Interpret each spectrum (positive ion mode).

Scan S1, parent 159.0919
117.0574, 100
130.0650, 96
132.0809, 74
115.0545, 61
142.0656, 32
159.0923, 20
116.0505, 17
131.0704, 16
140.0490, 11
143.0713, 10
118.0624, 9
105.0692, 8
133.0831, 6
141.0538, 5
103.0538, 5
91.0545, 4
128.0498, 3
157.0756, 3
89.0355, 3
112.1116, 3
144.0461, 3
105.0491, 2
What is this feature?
Likely formula C10H10N2 ([M+H]+, ion C10H11N2+). Class: Indoles and derivatives. It comes off at 0.9 min.
Peak formulas, by exact mass: m/z 91.0545 C7H7+ (loss of C3H4N2); m/z 103.0538 C8H7+ (loss of C2H4N2); m/z 105.0692 C8H9+ (loss of C2H2N2); m/z 115.0545 C9H7+ (loss of CH4N2); m/z 117.0574 C8H7N+•; m/z 130.0650 C9H8N+ (loss of CH3N); m/z 132.0809 C9H10N+ (loss of HCN); m/z 142.0656 C10H8N+ (loss of NH3); m/z 159.0923 C10H11N2+ (precursor)
Chance of each structure for C10H10N2 [M+H]+: 1,2,3,4-tetrahydropyrrolo[2,3-b]indole, c1ccc2c3c([nH]c2c1)NCC3 (0.39); 3-(aziridin-2-yl)-1H-indole, c1ccc2c(C3CN3)c[nH]c2c1 (0.10); 2-(1H-indol-3-yl)ethanimine, N=CCc1c[nH]c2ccccc12 (0.06); other (0.45)

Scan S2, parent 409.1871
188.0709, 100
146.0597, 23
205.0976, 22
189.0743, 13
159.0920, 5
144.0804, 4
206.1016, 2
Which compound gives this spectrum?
Composition C22H25N4O4+; not identified further. It comes off at 0.9 min.
Peak formulas, by exact mass: m/z 146.0597 C9H8NO+; m/z 159.0920 C10H11N2+; m/z 188.0709 C11H10NO2+; m/z 205.0976 C11H13N2O2+
Chance of each structure for C11H12N2O2 [2M+H]+: Tryptophan, NC(Cc1c[nH]c2ccccc12)C(=O)O (0.30); other (0.70)

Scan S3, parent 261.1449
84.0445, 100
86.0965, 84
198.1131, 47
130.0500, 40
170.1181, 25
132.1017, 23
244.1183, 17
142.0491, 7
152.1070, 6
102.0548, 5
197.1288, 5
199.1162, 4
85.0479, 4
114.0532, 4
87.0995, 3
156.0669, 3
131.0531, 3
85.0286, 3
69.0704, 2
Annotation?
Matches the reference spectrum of gamma-Glutamylleucine. Formula C11H20N2O5, ion [M+H]+, structure CC(C)CC(NC(=O)CCC(N)C(=O)O)C(=O)O. No standard was run, so an isomer is possible. Class: Organic acids and derivatives / Carboxylic acids and derivatives. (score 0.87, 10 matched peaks). It comes off at 0.9 min.
Peak formulas, by exact mass: m/z 84.0445 C4H6NO+; m/z 86.0965 C5H12N+; m/z 130.0500 C5H8NO3+; m/z 132.1017 C6H14NO2+; m/z 142.0491 C6H8NO3+; m/z 152.1070 C9H14NO+; m/z 170.1181 C9H16NO2+ (loss of C2H5NO3); m/z 197.1288 C10H17N2O2+ (loss of CH2O2 + H2O); m/z 198.1131 C10H16NO3+ (loss of CH5NO2)

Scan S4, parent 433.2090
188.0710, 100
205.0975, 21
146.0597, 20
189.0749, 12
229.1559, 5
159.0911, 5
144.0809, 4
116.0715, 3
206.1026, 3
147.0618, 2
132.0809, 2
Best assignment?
Likely formula C21H28N4O6 ([M+H]+, ion C21H29N4O6+). It comes off at 1.0 min.
Peak formulas, by exact mass: m/z 146.0597 C9H8NO+; m/z 159.0911 C10H11N2+; m/z 188.0710 C11H10NO2+; m/z 205.0975 C11H13N2O2+

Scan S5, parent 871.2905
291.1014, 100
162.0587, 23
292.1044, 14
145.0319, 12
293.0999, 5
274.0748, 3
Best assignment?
Unassigned. It comes off at 1.1 min.

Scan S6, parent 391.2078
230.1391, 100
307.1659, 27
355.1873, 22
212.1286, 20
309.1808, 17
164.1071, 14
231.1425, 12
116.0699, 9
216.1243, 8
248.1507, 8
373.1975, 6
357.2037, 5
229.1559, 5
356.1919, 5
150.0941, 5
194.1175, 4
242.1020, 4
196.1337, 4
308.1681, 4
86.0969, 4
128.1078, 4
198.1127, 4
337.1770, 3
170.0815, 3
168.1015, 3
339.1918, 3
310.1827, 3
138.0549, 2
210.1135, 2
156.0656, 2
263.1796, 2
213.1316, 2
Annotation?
Likely formula C17H30N2O8 ([M+H]+, ion C17H31N2O8+). Class: Carboxylic acids and derivatives. It comes off at 1.1 min.
Peak formulas, by exact mass: m/z 116.0699 C5H10NO2+; m/z 164.1071 C10H14NO+; m/z 194.1175 C11H16NO2+; m/z 196.1337 C11H18NO2+; m/z 212.1286 C11H18NO3+; m/z 230.1391 C11H20NO4+; m/z 242.1020 C11H16NO5+; m/z 307.1659 C16H23N2O4+ (loss of CH8O4); m/z 309.1808 C16H25N2O4+ (loss of CH6O4); m/z 355.1873 C17H27N2O6+ (loss of 2 H2O); m/z 373.1975 C17H29N2O7+ (loss of H2O)
Chance of each structure for C17H30N2O8 [M+H]+: CC(C)CC(NCC(=O)C(O)C(O)C(O)CO)C(=O)N1CCCC1C(=O)O (in silico) (0.17); CCC(C)C(NCC(=O)C(O)C(O)C(O)CO)C(=O)N1CCCC1C(=O)O (in silico) (0.03); other (0.80)

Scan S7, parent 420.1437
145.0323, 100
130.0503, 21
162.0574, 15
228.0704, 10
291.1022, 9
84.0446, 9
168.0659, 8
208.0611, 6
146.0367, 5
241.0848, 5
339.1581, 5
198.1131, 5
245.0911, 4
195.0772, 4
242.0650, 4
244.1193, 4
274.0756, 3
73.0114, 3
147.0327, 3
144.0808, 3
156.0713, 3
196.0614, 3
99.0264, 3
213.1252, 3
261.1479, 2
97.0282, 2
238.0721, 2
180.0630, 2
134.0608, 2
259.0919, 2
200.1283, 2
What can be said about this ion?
Likely formula C16H25N3O8S ([M+H]+, ion C16H26N3O8S+). It comes off at 1.2 min.
Peak formulas, by exact mass: m/z 84.0446 C4H6NO+; m/z 130.0503 C5H8NO3+; m/z 145.0323 C6H9O2S+; m/z 168.0659 C8H10NO3+; m/z 195.0772 C9H11N2O3+; m/z 198.1131 C10H16NO3+; m/z 208.0611 C10H10NO4+; m/z 241.0848 C7H17N2O5S+; m/z 245.0911 C13H13N2O3+
Chance of each structure for C16H25N3O8S [M+H]+: C=CCSCC(NC(=O)CCC(NC(=O)CCC(N)C(=O)O)C(=O)O)C(=O)O (in silico) (0.22); other (0.78)

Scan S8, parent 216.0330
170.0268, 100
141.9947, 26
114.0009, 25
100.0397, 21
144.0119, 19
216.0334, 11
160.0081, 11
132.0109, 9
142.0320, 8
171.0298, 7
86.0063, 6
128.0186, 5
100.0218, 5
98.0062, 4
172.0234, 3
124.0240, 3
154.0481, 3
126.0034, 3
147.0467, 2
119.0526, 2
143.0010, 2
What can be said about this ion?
Likely formula C8H9NO4S ([M+H]+, ion C8H10NO4S+). It comes off at 1.2 min.
Peak formulas, by exact mass: m/z 86.0063 C3H4NS+; m/z 98.0062 C4H4NS+; m/z 100.0218 C4H6NS+; m/z 100.0397 C4H6NO2+; m/z 114.0009 C4H4NOS+; m/z 132.0109 C4H6NO2S+ (loss of C4H4O2); m/z 142.0320 C6H8NOS+ (loss of C2H2O3); m/z 144.0119 C5H6NO2S+ (loss of C3H4O2); m/z 170.0268 C7H8NO2S+ (loss of CH2O2); m/z 216.0334 C8H10NO4S+ (precursor)

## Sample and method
Source given for the study: food metagenome
Acquired on: maXis
Extract: ethanol-water
Method: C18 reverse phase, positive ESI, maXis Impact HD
Material: food
Project: GFOP - Food - Plate1-26;28
Repository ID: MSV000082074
